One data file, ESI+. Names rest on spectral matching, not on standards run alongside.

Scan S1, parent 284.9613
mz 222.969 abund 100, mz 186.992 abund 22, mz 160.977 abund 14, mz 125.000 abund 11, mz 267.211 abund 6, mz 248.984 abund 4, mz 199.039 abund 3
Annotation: [M+H]+ of Tris(2-chloroethyl) phosphate (C6H12Cl3O4P); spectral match. O=P(OCCCl)(OCCCl)OCCCl. Eluted at 28.2 min.
Fragment ions: m/z 248.984 C6H12Cl2O4P+ loss of HCl

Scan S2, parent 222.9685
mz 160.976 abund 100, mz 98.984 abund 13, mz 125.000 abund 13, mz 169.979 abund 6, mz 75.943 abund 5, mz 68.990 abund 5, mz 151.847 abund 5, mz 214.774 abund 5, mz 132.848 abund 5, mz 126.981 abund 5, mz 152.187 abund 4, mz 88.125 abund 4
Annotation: Ion formula C4H10Cl2O4P+; adduct and structure open. May be an in-source fragment. (p = 0.95). Eluted at 28.3 min.

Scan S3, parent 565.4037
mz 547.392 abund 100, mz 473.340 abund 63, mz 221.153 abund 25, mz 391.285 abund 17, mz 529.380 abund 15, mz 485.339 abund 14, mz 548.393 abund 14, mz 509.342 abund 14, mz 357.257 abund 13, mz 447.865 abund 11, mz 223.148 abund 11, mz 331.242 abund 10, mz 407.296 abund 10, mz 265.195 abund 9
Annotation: Level 4: C40H52O2 | [M+H]+. Eluted at 29.0 min.
Fragment ions: m/z 221.153 C14H21O2+; m/z 223.148 C17H19+; m/z 265.195 C20H25+; m/z 331.242 C25H31+; m/z 357.257 C27H33+; m/z 407.296 C28H39O2+; m/z 473.340 C33H45O2+ loss of C7H8; m/z 509.342 C36H45O2+ loss of C4H8; m/z 547.392 C40H51O+ loss of H2O

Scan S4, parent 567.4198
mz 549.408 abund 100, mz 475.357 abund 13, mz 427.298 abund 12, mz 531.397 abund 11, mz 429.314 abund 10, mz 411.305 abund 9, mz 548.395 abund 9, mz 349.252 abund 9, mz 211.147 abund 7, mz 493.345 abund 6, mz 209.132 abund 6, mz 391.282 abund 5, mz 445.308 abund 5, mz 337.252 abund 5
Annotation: Ion formula C40H55O2+; adduct and structure open. Likely class: Prenol lipids. (p = 0.92). Eluted at 29.8 min.
Fragment ions: m/z 209.132 C16H17+; m/z 211.147 C16H19+; m/z 337.252 C24H33O+; m/z 349.252 C25H33O+; m/z 411.305 C31H39+; m/z 427.298 C31H39O+; m/z 429.314 C31H41O+; m/z 475.357 C33H47O2+ loss of C7H8; m/z 493.345 C36H45O+ loss of C4H10O; m/z 531.397 C40H51+ loss of 2 H2O; m/z 549.408 C40H53O+ loss of H2O

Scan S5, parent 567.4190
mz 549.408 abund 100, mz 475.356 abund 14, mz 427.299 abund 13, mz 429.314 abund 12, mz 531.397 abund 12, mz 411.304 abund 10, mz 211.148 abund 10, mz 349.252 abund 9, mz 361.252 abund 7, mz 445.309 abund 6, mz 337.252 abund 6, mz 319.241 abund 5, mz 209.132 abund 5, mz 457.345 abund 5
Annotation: Likely formula C40H54O2 ([M+H]+, ion C40H55O2+). Likely class: Prenol lipids. (p = 0.92). Eluted at 29.9 min.
Fragment ions: m/z 209.132 C16H17+; m/z 211.148 C16H19+; m/z 319.241 C24H31+; m/z 337.252 C24H33O+; m/z 349.252 C25H33O+; m/z 361.252 C26H33O+; m/z 411.304 C31H39+; m/z 427.299 C31H39O+; m/z 429.314 C31H41O+; m/z 445.309 C31H41O2+; m/z 475.356 C33H47O2+ loss of C7H8; m/z 531.397 C40H51+ loss of 2 H2O; m/z 549.408 C40H53O+ loss of H2O
Chance of each structure for C40H54O2 [M+H]+: CC(C#CC1=C(C)CC(O)CC1(C)C)=CC=CC(C)=CC=CC=C(C)C=CC=C(C)C#CC1C(C)CC(O)CC1(C)C, p=11%; not listed, p=89%

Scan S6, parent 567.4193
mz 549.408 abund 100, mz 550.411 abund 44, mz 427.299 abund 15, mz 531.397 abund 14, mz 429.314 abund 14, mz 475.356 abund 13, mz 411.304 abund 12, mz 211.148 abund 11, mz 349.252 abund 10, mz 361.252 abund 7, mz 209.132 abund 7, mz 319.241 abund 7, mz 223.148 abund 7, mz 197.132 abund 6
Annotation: Likely formula C40H54O2 ([M+H]+, ion C40H55O2+). Likely class: Prenol lipids. (p = 0.92). Eluted at 30.0 min.
Fragment ions: m/z 197.132 C15H17+; m/z 209.132 C16H17+; m/z 211.148 C16H19+; m/z 223.148 C17H19+; m/z 319.241 C24H31+; m/z 349.252 C25H33O+; m/z 361.252 C26H33O+; m/z 411.304 C31H39+; m/z 427.299 C31H39O+; m/z 429.314 C31H41O+; m/z 531.397 C40H51+ loss of 2 H2O; m/z 549.408 C40H53O+ loss of H2O
Chance of each structure for C40H54O2 [M+H]+: CC(C#CC1=C(C)CC(O)CC1(C)C)=CC=CC(C)=CC=CC=C(C)C=CC=C(C)C#CC1C(C)CC(O)CC1(C)C, p=11%; not listed, p=89%

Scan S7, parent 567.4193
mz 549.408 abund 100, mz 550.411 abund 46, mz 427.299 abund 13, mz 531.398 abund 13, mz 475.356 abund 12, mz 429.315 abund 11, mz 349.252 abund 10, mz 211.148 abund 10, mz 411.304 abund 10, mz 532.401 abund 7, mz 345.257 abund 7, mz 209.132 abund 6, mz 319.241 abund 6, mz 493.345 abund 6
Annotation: Likely formula C40H54O2 ([M+H]+, ion C40H55O2+). (p = 0.92). Eluted at 30.0 min.
Fragment ions: m/z 209.132 C16H17+; m/z 211.148 C16H19+; m/z 319.241 C24H31+; m/z 345.257 C26H33+; m/z 349.252 C25H33O+; m/z 411.304 C31H39+; m/z 427.299 C31H39O+; m/z 429.315 C31H41O+; m/z 475.356 C33H47O2+ loss of C7H8; m/z 493.345 C36H45O+ loss of C4H10O; m/z 531.398 C40H51+ loss of 2 H2O; m/z 549.408 C40H53O+ loss of H2O
Chance of each structure for C40H54O2 [M+H]+: CC(C#CC1=C(C)CC(O)CC1(C)C)=CC=CC(C)=CC=CC=C(C)C=CC=C(C)C#CC1C(C)CC(O)CC1(C)C, p=11%; not listed, p=89%

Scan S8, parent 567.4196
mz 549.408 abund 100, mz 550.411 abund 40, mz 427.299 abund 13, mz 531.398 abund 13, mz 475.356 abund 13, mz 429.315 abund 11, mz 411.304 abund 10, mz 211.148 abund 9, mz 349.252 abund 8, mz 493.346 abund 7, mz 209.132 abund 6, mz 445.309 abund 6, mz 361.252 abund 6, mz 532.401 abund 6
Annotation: Likely formula C40H54O2 ([M+H]+, ion C40H55O2+). Likely class: Prenol lipids. (p = 0.92). Eluted at 30.1 min.
Fragment ions: m/z 209.132 C16H17+; m/z 211.148 C16H19+; m/z 349.252 C25H33O+; m/z 361.252 C26H33O+; m/z 411.304 C31H39+; m/z 427.299 C31H39O+; m/z 429.315 C31H41O+; m/z 445.309 C31H41O2+; m/z 475.356 C33H47O2+ loss of C7H8; m/z 493.346 C36H45O+ loss of C4H10O; m/z 531.398 C40H51+ loss of 2 H2O; m/z 549.408 C40H53O+ loss of H2O
Chance of each structure for C40H54O2 [M+H]+: CC(C#CC1=C(C)CC(O)CC1(C)C)=CC=CC(C)=CC=CC=C(C)C=CC=C(C)C#CC1C(C)CC(O)CC1(C)C, p=11%; not listed, p=89%

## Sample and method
Organism or sample type: Cladophora sp.
MS platform: LTQ Orbitrap
Study design: Comparative untargeted metabolomics of ethyl acetate extracts from seven seaweeds and many microalgal strains from a culture collection, to explore chemical diversity across algal groups. A second analysis compares strains within genera, including four Dunaliella tertiolecta strains from different environments.
Run details: extract: ethyl acetate; material: seaweed tissue extract
Data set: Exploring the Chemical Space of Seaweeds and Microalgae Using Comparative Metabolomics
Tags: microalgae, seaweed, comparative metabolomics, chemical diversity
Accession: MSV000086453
